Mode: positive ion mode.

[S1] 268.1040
MZ 50.004 INT 12 = C3N+; MZ 51.080 INT 5; MZ 63.075 INT 13; MZ 63.890 INT 10; MZ 110.031 INT 8; MZ 135.027 INT 32; MZ 136.036 INT 16; MZ 137.889 INT 9; MZ 151.928 INT 11; MZ 152.054 INT 100; MZ 153.066 INT 4 = C7H9N2O2+; MZ 156.978 INT 10; MZ 216.933 INT 13; MZ 234.961 INT 10
Result: Composition C10H14N5O4+; not identified further. (p = 0.92). tR 1.4 min.
Chance of each structure for C10H13N5O4 [M+H]+: Nc1nc(=O)c2ncn(C3OC(CO)CC3O)c2[nH]1, p=13% | 2'-Deoxyguanosine, N=c1nc(O)c2ncn(C3CC(O)C(CO)O3)c2[nH]1, p=7% | Nc1nc(=O)[nH]c2c1ncn2C1CC(O)C(CO)O1, p=4% | something else, p=76%

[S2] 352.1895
MZ 74.953 INT 5; MZ 95.071 INT 5; MZ 96.081 INT 6 = C6H10N+; MZ 99.071 INT 6; MZ 106.012 INT 5; MZ 114.988 INT 7; MZ 124.110 INT 6 = C8H14N+; MZ 130.966 INT 7; MZ 142.121 INT 100 = C8H16NO+; MZ 143.125 INT 15; MZ 182.089 INT 5; MZ 294.133 INT 5; MZ 320.260 INT 6; MZ 352.189 INT 24 = C22H26NO3+ (precursor)
Result: Composition C22H26NO3+; not identified further. Class: Benzene and substituted derivatives. (p = 0.97). tR 3.7 min.

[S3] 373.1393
MZ 129.823 INT 14; MZ 197.045 INT 14 = C10H13S2+; MZ 209.041 INT 19 = C14H9S+; MZ 210.047 INT 41; MZ 224.064 INT 19; MZ 227.999 INT 24; MZ 241.012 INT 16 = C14H9S2+; MZ 242.040 INT 20; MZ 243.031 INT 17 = C14H11S2+; MZ 256.040 INT 19; MZ 258.017 INT 100; MZ 259.021 INT 15; MZ 260.015 INT 34; MZ 273.040 INT 54 = C15H13OS2+
Result: Ion C20H25N2OS2+, likely [M+H]+ of C20H24N2OS2; structure open. Class: Benzothiazepines. (p = 0.94). tR 3.8 min.
Chance of each structure for C20H24N2OS2 [M+H]+: CN1CCN(C2Cc3ccccc3Sc3ccc(S(C)=O)cc32)CC1, p=20% | CSc1ccc2c(c1)C(N1CC[N+](C)([O-])CC1)Cc1ccccc1S2, p=14% | something else, p=66%

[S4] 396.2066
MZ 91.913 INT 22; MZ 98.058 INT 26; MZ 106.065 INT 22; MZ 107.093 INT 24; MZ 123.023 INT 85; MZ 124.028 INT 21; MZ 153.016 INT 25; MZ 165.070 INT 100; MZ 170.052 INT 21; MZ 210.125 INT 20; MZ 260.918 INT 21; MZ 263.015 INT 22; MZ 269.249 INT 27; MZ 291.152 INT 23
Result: C23H26FN3O2, seen as [M+H]+; assigned to Spiperone, O=C(CCCN1CCC2(CC1)C(=O)NCN2c1ccccc1)c1ccc(F)cc1. Class: Organooxygen compounds. (p = 1.00). tR 4.0 min.
Chance of each structure for C23H26FN3O2 [M+H]+: Spiperone, O=C(CCCN1CCC2(CC1)C(=O)NCN2c1ccccc1)c1ccc(F)cc1, p=100% | something else, p=0%

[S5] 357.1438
MZ 178.076 INT 14; MZ 198.053 INT 33; MZ 199.052 INT 15; MZ 202.121 INT 11; MZ 209.041 INT 13 = C14H9S+; MZ 210.047 INT 100; MZ 211.056 INT 20 = C14H11S+; MZ 224.064 INT 35; MZ 242.022 INT 30; MZ 243.033 INT 14; MZ 257.046 INT 87 = C15H13S2+ from *C1Cc2ccccc2Sc2ccc(SC)cc21; MZ 258.048 INT 22; MZ 259.042 INT 10; MZ 260.038 INT 14
Result: C20H24N2S2, seen as [M+H]+; assigned to Methiothepin, CSc1ccc2c(c1)C(N1CCN(C)CC1)Cc1ccccc1S2. Class: Benzothiazepines. (p = 0.91). tR 4.3 min.
Chance of each structure for C20H24N2S2 [M+H]+: Methiothepin, CSc1ccc2c(c1)C(N1CCN(C)CC1)Cc1ccccc1S2, p=91% | something else, p=9%

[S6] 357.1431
MZ 142.123 INT 6; MZ 165.068 INT 7 = C13H9+; MZ 198.050 INT 25; MZ 209.039 INT 17; MZ 210.048 INT 98; MZ 211.054 INT 16; MZ 212.045 INT 8; MZ 224.064 INT 19; MZ 242.019 INT 20; MZ 243.026 INT 5 = C14H11S2+; MZ 244.015 INT 8; MZ 257.044 INT 100 = C15H13S2+ from *C1Cc2ccccc2Sc2ccc(SC)cc21; MZ 258.049 INT 20; MZ 259.039 INT 7
Result: C20H24N2S2, seen as [M+H]+; assigned to Methiothepin, CSc1ccc2c(c1)C(N1CCN(C)CC1)Cc1ccccc1S2. Class: Benzothiazepines. (p = 0.95). tR 4.4 min.
Chance of each structure for C20H24N2S2 [M+H]+: Methiothepin, CSc1ccc2c(c1)C(N1CCN(C)CC1)Cc1ccccc1S2, p=95% | something else, p=5%

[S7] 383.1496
MZ 258.124 INT 39; MZ 259.134 INT 100; MZ 266.069 INT 39; MZ 267.080 INT 50; MZ 268.080 INT 39; MZ 269.075 INT 26; MZ 280.083 INT 40; MZ 281.094 INT 85; MZ 282.102 INT 25 = C18H17ClN+; MZ 296.112 INT 34; MZ 337.110 INT 87 = C20H18ClN2O+ (loss of C2H6O); MZ 338.120 INT 29; MZ 339.103 INT 29; MZ 383.148 INT 34 = C22H24ClN2O2+ (precursor)
Result: Ion C22H24ClN2O2+, likely [M+H]+ of C22H23ClN2O2; structure open. (p = 1.00). tR 4.4 min.
Chance of each structure for C22H23ClN2O2 [M+H]+: CCOC(=O)N1CC=C(C2c3ccc(Cl)cc3CCc3cccnc32)CC1, p=11% | CCOC(=O)N1CCC(=C2c3cc(Cl)ccc3CCc3cccnc32)CC1, p=9% | something else, p=80%

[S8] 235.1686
MZ 107.048 INT 16 = C7H7O+; MZ 121.061 INT 15; MZ 123.041 INT 16; MZ 129.068 INT 8 = C10H9+; MZ 135.081 INT 26 = C9H11O+; MZ 136.049 INT 11; MZ 143.081 INT 9; MZ 163.077 INT 21 = C10H11O2+ (loss of C5H12); MZ 179.106 INT 100 = C11H15O2+ (loss of C4H8); MZ 180.109 INT 24; MZ 191.145 INT 9 = C13H19O+ (loss of C2H4O); MZ 205.121 INT 10 = C13H17O2+ (loss of C2H6); MZ 219.134 INT 11; MZ 235.167 INT 77 = C15H23O2+ (precursor)
Result: Composition C15H23O2+; not identified further. (p = 0.95). tR 5.8 min.

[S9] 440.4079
MZ 102.091 INT 32 = C5H12NO+; MZ 123.118 INT 5 = C9H15+; MZ 128.107 INT 4; MZ 148.117 INT 3; MZ 203.905 INT 3; MZ 283.261 INT 100 = C18H35O2+; MZ 284.263 INT 27; MZ 300.286 INT 13 = C18H38NO2+; MZ 301.289 INT 4; MZ 340.319 INT 75 = C21H42NO2+; MZ 341.322 INT 19; MZ 440.407 INT 12 = C27H54NO3+ (precursor)
Result: Ion C27H54NO3+, likely [M+H]+ of C27H53NO3; structure open. Class: Fatty Acyls. (p = 0.94). tR 6.0 min.
Chance of each structure for C27H53NO3 [M+H]+: CCCCCCCCCCCCCCCC(=O)OCCN1C(C)(C)CC(O)CC1(C)C (in silico), p=21% | something else, p=79%

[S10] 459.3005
MZ 95.048 INT 6; MZ 141.009 INT 6; MZ 147.116 INT 8 = C11H15+; MZ 159.019 INT 6 = C6H8O3P+; MZ 217.040 INT 3; MZ 235.052 INT 100; MZ 236.054 INT 16; MZ 291.113 INT 88 = C16H20O3P+; MZ 292.116 INT 17; MZ 347.176 INT 52 = C20H28O3P+; MZ 348.179 INT 13
Result: Ion C28H44O3P+, likely [M+H]+ of C28H43O3P; structure open. Class: Benzene and substituted derivatives. (p = 0.90). tR 8.1 min.
Chance of each structure for C28H43O3P [M+H]+: bis(2,4-ditert-butylphenyl) hydrogen phosphite, CC(C)(C)c1ccc(OP(O)Oc2ccc(C(C)(C)C)cc2C(C)(C)C)c(C(C)(C)C)c1, p=49% | bis(3,5-ditert-butylphenyl) hydrogen phosphite, CC(C)(C)c1cc(OP(O)Oc2cc(C(C)(C)C)cc(C(C)(C)C)c2)cc(C(C)(C)C)c1, p=3% | bis(3,4-ditert-butylphenyl) hydrogen phosphite, CC(C)(C)c1ccc(OP(O)Oc2ccc(C(C)(C)C)c(C(C)(C)C)c2)cc1C(C)(C)C, p=3% | something else, p=45%

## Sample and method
Acquired on: maXis
This injection: run type: standard; dose: 10 µM; extract: methanol
Data set: NIH Pharmacologically Active Library
Repository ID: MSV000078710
